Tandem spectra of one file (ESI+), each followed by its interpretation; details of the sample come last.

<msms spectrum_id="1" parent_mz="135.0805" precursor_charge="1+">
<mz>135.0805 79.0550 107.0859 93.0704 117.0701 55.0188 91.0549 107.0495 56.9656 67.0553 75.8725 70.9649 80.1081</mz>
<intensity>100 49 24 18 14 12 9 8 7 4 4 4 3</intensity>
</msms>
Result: Composition C9H11O+; not identified further. tR 790 s.
Annotated peaks: 55.0188 C3H3O+ (C6H8 lost); 67.0553 C5H7+ (C4H4O lost); 79.0550 C6H7+ (C3H4O lost); 91.0549 C7H7+ (C2H4O lost); 93.0704 C7H9+ (C2H2O lost); 107.0495 C7H7O+ (C2H4 lost); 107.0859 C8H11+ (CO lost); 117.0701 C9H9+ (H2O lost); 135.0805 C9H11O+ (precursor)

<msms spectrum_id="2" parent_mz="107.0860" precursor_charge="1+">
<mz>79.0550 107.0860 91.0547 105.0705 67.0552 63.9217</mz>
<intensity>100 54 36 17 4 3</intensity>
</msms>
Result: Composition C8H11+; not identified further. tR 790 s.
Annotated peaks: 79.0550 C6H7+ (C2H4 lost); 91.0547 C7H7+ (CH4 lost); 107.0860 C8H11+ (precursor)

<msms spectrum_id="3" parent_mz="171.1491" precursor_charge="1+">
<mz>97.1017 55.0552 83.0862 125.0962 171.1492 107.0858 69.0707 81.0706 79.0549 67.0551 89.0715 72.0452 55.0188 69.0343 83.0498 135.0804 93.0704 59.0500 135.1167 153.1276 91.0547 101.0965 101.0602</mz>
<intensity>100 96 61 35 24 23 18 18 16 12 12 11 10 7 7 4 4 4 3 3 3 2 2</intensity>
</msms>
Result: Composition C9H19N2O+; not identified further. tR 792 s.
Annotated peaks: 55.0188 C3H3O+; 55.0552 C4H7+; 59.0500 C3H7O+; 67.0551 C5H7+; 69.0343 C4H5O+; 69.0707 C5H9+; 72.0452 C3H6NO+ (C6H13N lost); 79.0549 C6H7+ (C3H12N2O lost); 81.0706 C6H9+ (C3H10N2O lost); 83.0498 C5H7O+ (C4H12N2 lost); 83.0862 C6H11+ (C3H8N2O lost); 89.0715 C3H9N2O+ (C6H10 lost); 93.0704 C7H9+ (C2H10N2O lost); 97.1017 C7H13+ (C2H6N2O lost); 107.0858 C8H11+ (CH8N2O lost); 125.0962 C8H13O+ (CH6N2 lost); 171.1492 C9H19N2O+ (precursor)

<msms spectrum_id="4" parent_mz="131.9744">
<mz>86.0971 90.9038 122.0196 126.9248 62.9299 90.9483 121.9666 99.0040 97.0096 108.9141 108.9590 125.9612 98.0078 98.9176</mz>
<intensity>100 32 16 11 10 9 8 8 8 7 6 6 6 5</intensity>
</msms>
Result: Not annotated. tR 792 s.

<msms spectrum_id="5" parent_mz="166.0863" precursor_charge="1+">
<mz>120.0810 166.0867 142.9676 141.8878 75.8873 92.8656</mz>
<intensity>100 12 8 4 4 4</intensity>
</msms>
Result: Composition C9H12NO2+; not identified further. Possibly formed in the source. tR 795 s.
Annotated peaks: 120.0810 C8H10N+ (CH2O2 lost); 166.0867 C9H12NO2+ (precursor)

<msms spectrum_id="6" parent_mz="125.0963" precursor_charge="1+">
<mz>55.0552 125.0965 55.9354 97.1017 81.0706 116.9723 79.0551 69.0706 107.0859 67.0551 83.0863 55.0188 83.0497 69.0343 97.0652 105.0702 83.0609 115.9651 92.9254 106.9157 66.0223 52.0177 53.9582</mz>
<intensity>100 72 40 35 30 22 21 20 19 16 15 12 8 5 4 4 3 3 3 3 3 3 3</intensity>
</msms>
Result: Composition C8H13O+; not identified further. tR 795 s.
Annotated peaks: 55.0188 C3H3O+ (C5H10 lost); 55.0552 C4H7+ (C4H6O lost); 67.0551 C5H7+ (C3H6O lost); 69.0343 C4H5O+ (C4H8 lost); 69.0706 C5H9+ (C3H4O lost); 79.0551 C6H7+ (C2H6O lost); 81.0706 C6H9+ (C2H4O lost); 83.0497 C5H7O+ (C3H6 lost); 83.0863 C6H11+ (C2H2O lost); 97.0652 C6H9O+ (C2H4 lost); 97.1017 C7H13+ (CO lost); 107.0859 C8H11+ (H2O lost); 125.0965 C8H13O+ (precursor)

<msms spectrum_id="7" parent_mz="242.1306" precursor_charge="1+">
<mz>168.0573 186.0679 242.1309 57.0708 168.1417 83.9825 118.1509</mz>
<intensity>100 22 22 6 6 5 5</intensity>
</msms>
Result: C13H20ClNO, seen as [M+H]+; assigned to threo-Dihydrobupropion, CC(NC(C)(C)C)C(O)c1cccc(Cl)c1. Likely class: Benzene and substituted derivatives. tR 810 s.
Annotated peaks: 57.0708 C4H9+ (*C(C)(C)C); 168.0573 C9H11ClN+ (C4H10O lost); 186.0679 C9H13ClNO+ (*NC(C)C(O)c1cccc(Cl)c1); 242.1309 C13H21ClNO+ (precursor)
Candidates for C13H20ClNO [M+H]+, with the chance of each: threo-Dihydrobupropion, CC(NC(C)(C)C)C(O)c1cccc(Cl)c1 (97%); something else (3%)

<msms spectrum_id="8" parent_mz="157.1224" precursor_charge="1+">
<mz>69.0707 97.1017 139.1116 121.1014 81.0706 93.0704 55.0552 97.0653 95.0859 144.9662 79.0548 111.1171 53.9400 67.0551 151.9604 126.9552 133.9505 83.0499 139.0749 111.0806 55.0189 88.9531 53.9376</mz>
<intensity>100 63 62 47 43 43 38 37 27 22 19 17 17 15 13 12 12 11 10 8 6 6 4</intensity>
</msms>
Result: C9H17O2+; most likely C9H16O2 as [M+H]+. No structure assigned. Likely class: Lactones. tR 823 s.
Annotated peaks: 55.0189 C3H3O+; 55.0552 C4H7+; 67.0551 C5H7+ (C4H10O2 lost); 69.0707 C5H9+ (C4H8O2 lost); 79.0548 C6H7+ (C3H10O2 lost); 81.0706 C6H9+ (C3H8O2 lost); 83.0499 C5H7O+ (C4H10O lost); 93.0704 C7H9+ (C2H8O2 lost); 95.0859 C7H11+ (C2H6O2 lost); 97.0653 C6H9O+ (C3H8O lost); 97.1017 C7H13+ (C2H4O2 lost); 111.0806 C7H11O+ (C2H6O lost); 111.1171 C8H15+ (CH2O2 lost); 121.1014 C9H13+ (2 H2O lost); 139.1116 C9H15O+ (H2O lost)
Candidates for C9H16O2 [M+H]+, with the chance of each: Delta-nonalactone, CCCCC1CCCC(=O)O1 (14%); -Nonanolactone, CCCCCC1CCC(=O)O1 (14%); 3-Methyl-4-octanolide, CCCCC1OC(=O)CC1C (5%); 4-Hydroxynonenal, CCCCCC(O)C=CC=O (3%); something else (64%)

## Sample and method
Mass spectrometer: Q Exactive
Study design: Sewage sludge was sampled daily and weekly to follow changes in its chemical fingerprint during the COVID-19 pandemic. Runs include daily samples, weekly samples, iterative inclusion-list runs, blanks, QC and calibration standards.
Method: iterative inclusion list acquisition
Material: sewage sludge
Study: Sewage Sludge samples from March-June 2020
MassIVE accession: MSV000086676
